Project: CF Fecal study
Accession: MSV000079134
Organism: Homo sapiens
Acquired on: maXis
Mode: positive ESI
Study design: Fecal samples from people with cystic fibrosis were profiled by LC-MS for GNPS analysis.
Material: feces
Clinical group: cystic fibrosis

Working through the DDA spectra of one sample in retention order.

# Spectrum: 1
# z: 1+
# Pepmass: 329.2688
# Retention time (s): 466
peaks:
(95.0851 : 79) (C7H11+)
(109.1005 : 46) (C8H13+)
(121.1010 : 51) (C9H13+)
(123.1158 : 31) (C9H15+)
(135.1169 : 58) (C10H15+)
(149.1311 : 43)
(233.2266 : 100) (C17H29+)
(240.2687 : 40)
(251.2372 : 51) (C17H31O+)
(311.2573 : 40) (C19H35O3+)
Call: Likely formula C19H36O4 ([M+H]+, ion C19H37O4+). Likely class: Fatty Acyls.

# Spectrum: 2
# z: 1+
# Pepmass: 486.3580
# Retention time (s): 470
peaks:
(105.0698 : 6)
(120.0816 : 8) (C8H10N+)
(134.0962 : 12)
(144.0809 : 31)
(162.0917 : 59) (C10H12NO+)
(163.0943 : 5)
(180.1027 : 3)
(208.0970 : 100) (C11H14NO3+)
(209.1002 : 14)
(486.3583 : 31) (C30H48NO4+ (precursor))
Call: Level 3: related to FA 19:1 amide of phenylalanine, with +C2H2O (+42.0106 Da). So [M+H]+ of C30H47NO4. The scaffold is a hypothesis.

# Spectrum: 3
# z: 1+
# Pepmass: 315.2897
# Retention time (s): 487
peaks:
(135.1152 : 21)
(149.1348 : 14)
(157.1228 : 13) (C9H17O2+)
(163.1479 : 22) (C12H19+)
(171.1388 : 10) (C10H19O2+)
(213.1871 : 21)
(247.2416 : 50) (C18H31+)
(261.2578 : 19) (C19H33+)
(265.2525 : 100) (C18H33O+)
(283.2630 : 46) (C18H35O2+)
Call: Likely formula C19H38O3 ([M+H]+, ion C19H39O3+). Likely class: Fatty Acyls.

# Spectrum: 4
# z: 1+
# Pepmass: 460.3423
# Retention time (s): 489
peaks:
(105.0692 : 11)
(120.0788 : 4)
(134.0964 : 5)
(144.0806 : 28)
(162.0915 : 52) (C10H12NO+)
(163.0954 : 5)
(208.0974 : 100) (C11H14NO3+)
(209.0995 : 15)
(458.2971 : 4)
(460.3410 : 21) (C28H46NO4+ (precursor))
Call: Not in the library, but it fragments like Phe-C17:0 (CCCCCCCCCCCCCCCCC(=O)NC(Cc1ccccc1)C(=O)O) offset by +42.0106 = +C2H2O. Formula C28H45NO4, [M+H]+. The link is tentative.

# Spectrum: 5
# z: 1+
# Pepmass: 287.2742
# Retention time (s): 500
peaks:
(109.1014 : 8) (C8H13+)
(119.0845 : 12) (C9H11+)
(121.1001 : 12)
(135.1169 : 12) (C10H15+)
(147.1175 : 10) (C11H15+)
(161.1334 : 7)
(165.1617 : 8)
(175.1483 : 9) (C13H19+)
(191.1799 : 13) (C14H23+)
(287.2735 : 100) (C21H35+ (precursor))
Call: The ion is C21H35+.

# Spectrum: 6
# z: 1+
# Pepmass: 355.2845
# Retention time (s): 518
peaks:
(95.0854 : 13) (C7H11+)
(149.1326 : 12) (C11H17+)
(161.1329 : 18) (C12H17+)
(175.1474 : 16) (C13H19+)
(245.2270 : 69) (C18H29+)
(263.2374 : 100) (C18H31O+)
(264.2401 : 21)
(321.2780 : 14)
(337.2731 : 72) (C21H37O3+)
(338.2773 : 18)
Call: Likely formula C21H38O4 ([M+H]+, ion C21H39O4+). Likely class: Fatty Acyls.

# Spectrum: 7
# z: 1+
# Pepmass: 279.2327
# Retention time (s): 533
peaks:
(95.0844 : 10)
(107.0859 : 7) (C8H11+)
(109.1009 : 16) (C8H13+)
(123.1176 : 13) (C9H15+)
(137.1343 : 9)
(149.0949 : 6)
(209.1541 : 11) (C13H21O2+)
(243.2105 : 12) (C18H27+)
(261.2212 : 11) (C18H29O+)
(279.2310 : 100) (C18H31O2+ (precursor))
Call: The ion is C18H31O2+.

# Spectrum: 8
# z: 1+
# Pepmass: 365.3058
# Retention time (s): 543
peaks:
(109.1004 : 20) (C8H13+)
(121.1011 : 30) (C9H13+)
(133.1009 : 20) (C10H13+)
(135.1174 : 36) (C10H15+)
(149.1322 : 26) (C11H17+)
(161.1327 : 22) (C12H17+)
(175.1475 : 19) (C13H19+)
(287.2726 : 39) (C21H35+)
(305.2849 : 70) (C21H37O+)
(365.3043 : 100)
Call: The ion is C23H41O3+.

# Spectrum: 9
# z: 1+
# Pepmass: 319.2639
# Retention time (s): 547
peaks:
(105.0695 : 25) (C8H9+)
(113.0592 : 23) (C6H9O2+)
(121.1007 : 30) (C9H13+)
(133.1003 : 29) (C10H13+)
(135.1163 : 33) (C10H15+)
(175.1483 : 28) (C13H19+)
(219.2108 : 23) (C16H27+)
(283.2414 : 27) (C21H31+)
(301.2531 : 79) (C21H33O+)
(319.2636 : 100) (C21H35O2+ (precursor))
Call: The ion is C21H35O2+.

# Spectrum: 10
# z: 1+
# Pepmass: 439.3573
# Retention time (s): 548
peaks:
(135.1172 : 24) (C10H15+)
(189.1632 : 36) (C14H21+)
(191.1798 : 100) (C14H23+)
(203.1796 : 50) (C15H23+)
(205.1947 : 44) (C15H25+)
(247.1687 : 24) (C16H23O2+)
(249.1853 : 39) (C16H25O2+)
(363.1737 : 94)
(381.1864 : 63)
(439.3569 : 88) (C30H47O2+ (precursor))
Call: The ion is C30H47O2+. Likely class: Prenol lipids.
Structure candidates for C30H48O3 [M+H-H2O]+, most likely first: 0.07 Ursolic acid (Malol), CC1CC(C(=O)O)C2CCC3(C)C(=CCC4C5(C)CCC(O)C(C)(C)C5CCC43C)C2C1C; 0.06 Maprounic acid b805169k075, CC1CCC2(C)CCC3(C)C(=CCC4C5(C)CCC(O)C(C)(C)C5CCC43C)C2C1C(=O)O; 0.06 Dulcioic acid, CC1C(C(=O)O)CCC2(C)CCC3(C)C(=CCC4C5(C)CCC(O)C(C)(C)C5CCC43C)C12; 0.81 none of these

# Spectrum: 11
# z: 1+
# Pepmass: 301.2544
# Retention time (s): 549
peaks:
(95.0492 : 58) (C6H7O+)
(105.0697 : 22) (C8H9+)
(107.0485 : 33) (C7H7O+)
(121.1018 : 19) (C9H13+)
(135.1155 : 22)
(165.1274 : 17) (C11H17O+)
(171.1162 : 19) (C13H15+)
(205.1592 : 20) (C14H21O+)
(283.2410 : 19) (C21H31+)
(301.2530 : 100) (C21H33O+ (precursor))
Call: The ion is C21H33O+.
Structure candidates for C21H32O [M+H]+, most likely first: 0.10 2-[(1E,8Z,11Z)-heptadeca-1,8,11-trienyl]furan, CCCCCC=CCC=CCCCCCC=Cc1ccco1; 0.90 none of these

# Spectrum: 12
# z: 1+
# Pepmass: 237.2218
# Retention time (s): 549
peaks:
(95.0870 : 14)
(109.0997 : 10)
(121.1005 : 13) (C9H13+)
(135.1163 : 22) (C10H15+)
(137.1333 : 12) (C10H17+)
(149.1340 : 21)
(163.1460 : 11)
(219.2104 : 63) (C16H27+)
(220.2143 : 9)
(237.2208 : 100) (C16H29O+ (precursor))
Call: The ion is C16H29O+. Another ion of the same compound would help confirm this.

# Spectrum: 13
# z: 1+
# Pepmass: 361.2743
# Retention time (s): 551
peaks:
(95.0487 : 21) (C6H7O+)
(107.0495 : 15) (C7H7O+)
(129.0697 : 10) (C10H9+)
(165.1280 : 12) (C11H17O+)
(205.1599 : 20)
(219.2107 : 18) (C16H27+)
(283.2410 : 10) (C21H31+)
(284.2451 : 9)
(301.2531 : 100) (C21H33O+)
(302.2562 : 13)
Call: The ion is C23H37O3+.

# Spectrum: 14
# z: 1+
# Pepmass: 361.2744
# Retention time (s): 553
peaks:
(95.0487 : 11) (C6H7O+)
(107.0493 : 8) (C7H7O+)
(135.1167 : 6) (C10H15+)
(147.1158 : 5) (C11H15+)
(165.1279 : 8) (C11H17O+)
(205.1591 : 14) (C14H21O+)
(219.2102 : 9) (C16H27+)
(283.2424 : 10) (C21H31+)
(301.2535 : 100) (C21H33O+)
(302.2562 : 17)
Call: The ion is C23H37O3+.

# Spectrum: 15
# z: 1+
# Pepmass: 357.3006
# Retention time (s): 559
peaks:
(121.1009 : 12) (C9H13+)
(135.1169 : 13) (C10H15+)
(149.1320 : 9) (C11H17+)
(247.2428 : 35) (C18H31+)
(265.2534 : 100) (C18H33O+)
(266.2565 : 14)
(283.2633 : 7) (C18H35O2+)
(339.2901 : 90) (C21H39O3+)
(340.2925 : 13)
(357.2992 : 7) (C21H41O4+ (precursor))
Call: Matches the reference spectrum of MG 18:1: C21H40O4, ion [M+H]+. Class: monoacylglycerol.

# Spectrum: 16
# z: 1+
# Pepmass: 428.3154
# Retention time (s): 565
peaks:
(120.0807 : 74) (C8H10N+)
(121.0848 : 9)
(166.0864 : 100) (C9H12NO2+)
(167.0898 : 8)
(168.0941 : 4)
(245.2246 : 6)
(263.2371 : 5) (C18H31O+)
(382.3083 : 7)
(383.3103 : 6)
(428.3148 : 17) (C27H42NO3+ (precursor))
Call: [M+H]+ of FA 18:2 amide of phenylalanine, C27H41NO3; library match, given at the level the spectrum supports. Compound class: N-acyl amide.

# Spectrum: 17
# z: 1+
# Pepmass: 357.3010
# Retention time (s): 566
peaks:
(121.1008 : 8) (C9H13+)
(135.1171 : 12) (C10H15+)
(149.1334 : 8) (C11H17+)
(247.2423 : 36) (C18H31+)
(248.2457 : 6)
(265.2538 : 100) (C18H33O+)
(266.2563 : 13)
(339.2903 : 60) (C21H39O3+)
(340.2931 : 12)
(357.2995 : 5) (C21H41O4+ (precursor))
Call: Level 3: C21H40O4 | [M+H]+ | MG 18:1 or isomer. Belongs to monoacylglycerol.

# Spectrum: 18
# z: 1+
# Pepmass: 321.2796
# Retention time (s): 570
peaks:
(121.1008 : 24) (C9H13+)
(133.1015 : 12) (C10H13+)
(135.1161 : 15) (C10H15+)
(145.1013 : 16) (C11H13+)
(159.1173 : 12) (C12H15+)
(173.1316 : 14) (C13H17+)
(285.2575 : 34) (C21H33+)
(303.2690 : 100) (C21H35O+)
(304.2723 : 18)
(321.2786 : 34) (C21H37O2+ (precursor))
Call: The ion is C21H37O2+.

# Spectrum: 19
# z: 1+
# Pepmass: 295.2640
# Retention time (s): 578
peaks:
(95.0854 : 14) (C7H11+)
(109.1007 : 11) (C8H13+)
(113.0601 : 28) (C6H9O2+)
(121.1002 : 11) (C9H13+)
(233.2277 : 10)
(247.2418 : 10) (C18H31+)
(259.2422 : 9) (C19H31+)
(265.2527 : 10) (C18H33O+)
(277.2509 : 11)
(295.2628 : 100) (C19H35O2+ (precursor))
Call: The ion is C19H35O2+.

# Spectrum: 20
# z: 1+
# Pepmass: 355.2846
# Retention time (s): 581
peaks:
(95.0491 : 7) (C6H7O+)
(113.0596 : 27) (C6H9O2+)
(114.0635 : 2)
(277.2534 : 100) (C19H33O+)
(278.2564 : 12)
(279.2587 : 2)
(295.2640 : 84) (C19H35O2+)
(296.2669 : 12)
(297.2697 : 1)
(353.1873 : 2)
Call: Likely formula C21H38O4 ([M+H]+, ion C21H39O4+).
Structure candidates for C21H38O4 [M+H]+, most likely first: 0.45 Persenone B, CCCCCCCCCCCCCC=CC(=O)CC(O)COC(C)=O; 0.03 C=CCCCCCCCC(O)C1CC(OC(C)=O)C(CCCCC)O1; 0.52 none of these

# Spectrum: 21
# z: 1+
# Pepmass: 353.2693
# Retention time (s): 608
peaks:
(111.0444 : 4)
(121.1013 : 4) (C9H13+)
(135.1158 : 4) (C10H15+)
(247.2424 : 5) (C18H31+)
(265.2517 : 4)
(293.2470 : 29) (C19H33O2+)
(294.2508 : 5)
(311.2588 : 100) (C19H35O3+)
(312.2606 : 15)
(353.2695 : 7) (C21H37O4+ (precursor))
Call: Likely formula C21H36O4 ([M+H]+, ion C21H37O4+).

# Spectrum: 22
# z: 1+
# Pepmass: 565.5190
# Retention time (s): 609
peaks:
(135.1168 : 9) (C10H15+)
(149.1329 : 7) (C11H17+)
(167.1424 : 6) (C11H19O+)
(247.2422 : 20) (C18H31+)
(265.2537 : 100) (C18H33O+)
(266.2563 : 16)
(283.2639 : 54) (C18H35O2+)
(284.2665 : 9)
(529.4971 : 15) (C36H65O2+)
(547.5070 : 13) (C36H67O3+)
Call: The ion is C36H69O4+. Likely class: Fatty Acyls.

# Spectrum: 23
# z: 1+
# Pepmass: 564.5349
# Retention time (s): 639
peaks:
(236.2401 : 7)
(252.2646 : 5)
(264.2677 : 100) (C18H34N+)
(265.2711 : 22)
(282.2809 : 13)
(492.4798 : 6) (C32H62NO2+)
(528.5091 : 6)
(546.5219 : 48) (C36H68NO2+)
(547.4590 : 6)
(547.5226 : 21)
Call: Level 3: Cer 18:1;O2/18:1 | C36H69NO3 | [M+H]+. Double-bond positions are not determined.

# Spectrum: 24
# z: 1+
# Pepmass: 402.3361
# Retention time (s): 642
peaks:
(106.0653 : 7) (C7H8N+)
(120.0809 : 10) (C8H10N+)
(150.0904 : 12) (C9H12NO+)
(162.0912 : 9) (C10H12NO+)
(163.0913 : 7)
(176.1066 : 7) (C11H14NO+)
(180.1026 : 20) (C10H14NO2+)
(181.1048 : 7)
(384.3306 : 8)
(402.3379 : 100) (C26H44NO2+ (precursor))
Call: The ion is C26H44NO2+.

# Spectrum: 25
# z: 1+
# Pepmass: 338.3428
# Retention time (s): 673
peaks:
(114.0902 : 4)
(121.1001 : 5)
(135.1167 : 6) (C10H15+)
(149.1334 : 6)
(226.2188 : 4)
(254.2481 : 5) (C16H32NO+)
(303.3044 : 9) (C22H39+)
(321.3152 : 26) (C22H41O+)
(322.3178 : 4)
(338.3420 : 100) (C22H44NO+ (precursor))
Call: Likely formula C22H43NO ([M+H]+, ion C22H44NO+). Likely class: Fatty Acyls.

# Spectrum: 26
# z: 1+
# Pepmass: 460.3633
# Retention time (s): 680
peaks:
(95.0857 : 18) (C7H11+)
(123.1185 : 9)
(137.1315 : 13) (C10H17+)
(153.1659 : 10)
(263.2750 : 20)
(264.2763 : 11)
(323.2942 : 66) (C21H39O2+)
(324.2968 : 24)
(383.3142 : 100) (C23H43O4+)
(384.3187 : 17)
Call: Likely formula C25H46O6 ([M+NH4]+, ion C25H50NO6+).

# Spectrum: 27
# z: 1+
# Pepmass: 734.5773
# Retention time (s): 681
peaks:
(101.0693 : 11)
(252.2708 : 10)
(264.2692 : 17) (C18H34N+)
(265.2520 : 9) (C18H33O+)
(282.2807 : 31)
(283.2846 : 12)
(300.2893 : 12) (C18H38NO2+)
(554.5135 : 25) (C34H68NO4+)
(572.5235 : 100) (C34H70NO5+)
(573.5271 : 35)
Call: Likely formula C40H79NO10 ([M+H]+, ion C40H80NO10+). Likely class: Sphingolipids.

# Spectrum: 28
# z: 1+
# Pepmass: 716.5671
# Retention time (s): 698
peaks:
(264.2665 : 28)
(282.2799 : 25) (C18H36NO+)
(283.2841 : 12)
(300.2901 : 15) (C18H38NO2+)
(313.2719 : 13)
(536.5039 : 41) (C34H66NO3+)
(537.5103 : 21)
(554.5128 : 100) (C34H68NO4+)
(555.5154 : 58) (C38H67O2+)
(556.5274 : 33) (C34H70NO4+)
Call: Lipid HexCer 34:0;O4 (C40H79NO10, [M+H-H2O]+); chains and positions are not fixed.

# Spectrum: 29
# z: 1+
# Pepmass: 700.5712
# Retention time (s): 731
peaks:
(252.2686 : 11) (C17H34N+)
(264.2686 : 100) (C18H34N+)
(265.2718 : 15)
(282.2806 : 18)
(502.4976 : 5) (C34H64NO+)
(520.5082 : 32) (C34H66NO2+)
(521.5079 : 9) (C38H65+)
(682.5606 : 30) (C40H76NO7+)
(683.5638 : 16)
(684.5676 : 6)
Call: Head-group and chain ions give hexosylceramide: HexCer 18:1;O2/16:0, C40H77NO8, [M+H]+.

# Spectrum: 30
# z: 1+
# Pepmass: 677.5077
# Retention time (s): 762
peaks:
(128.0341 : 4) (C5H6NO3+)
(313.2744 : 3) (C19H37O3+)
(348.2522 : 7)
(417.2709 : 4) (C22H38N2NaO4+)
(435.2838 : 20) (C22H40N2NaO5+)
(436.2815 : 6)
(590.4711 : 12)
(591.4850 : 8)
(659.4969 : 6) (C37H68N2NaO6+)
(677.5087 : 100) (C37H70N2NaO7+ (precursor))
Call: Likely formula C37H70N2O7 ([M+Na]+, ion C37H70N2NaO7+). Likely class: Carboxylic acids and derivatives.
Structure candidates for C37H70N2O7 [M+Na]+, most likely first: 0.48 CC(C)CCCCCCCCCCCC(=O)OC(CCCCCCCCCCCC(C)C)CC(=O)NCC(=O)NC(CO)C(=O)O; 0.07 NAGlySer 15:0/17:0, CCCCCCCCCCCCCCC(=O)OC(CCCCCCCC)CCCCCCCC(=O)NCC(=O)NC(CO)C(=O)O; 0.05 CCCC(C)CCCCCCCCCC(CC(=O)NCC(=O)NC(CO)C(=O)O)OC(=O)CCCCCCCCCCCC(C)C; 0.40 none of these

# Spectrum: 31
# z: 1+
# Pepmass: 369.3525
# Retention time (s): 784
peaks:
(107.0862 : 12) (C8H11+)
(109.1011 : 12) (C8H13+)
(133.1004 : 13) (C10H13+)
(135.1167 : 21) (C10H15+)
(147.1174 : 34) (C11H15+)
(149.1324 : 12) (C11H17+)
(161.1327 : 27) (C12H17+)
(175.1475 : 11) (C13H19+)
(215.1809 : 11)
(369.3529 : 100) (C27H45+ (precursor))
Call: The ion is C27H45+. Likely class: Steroids and steroid derivatives.
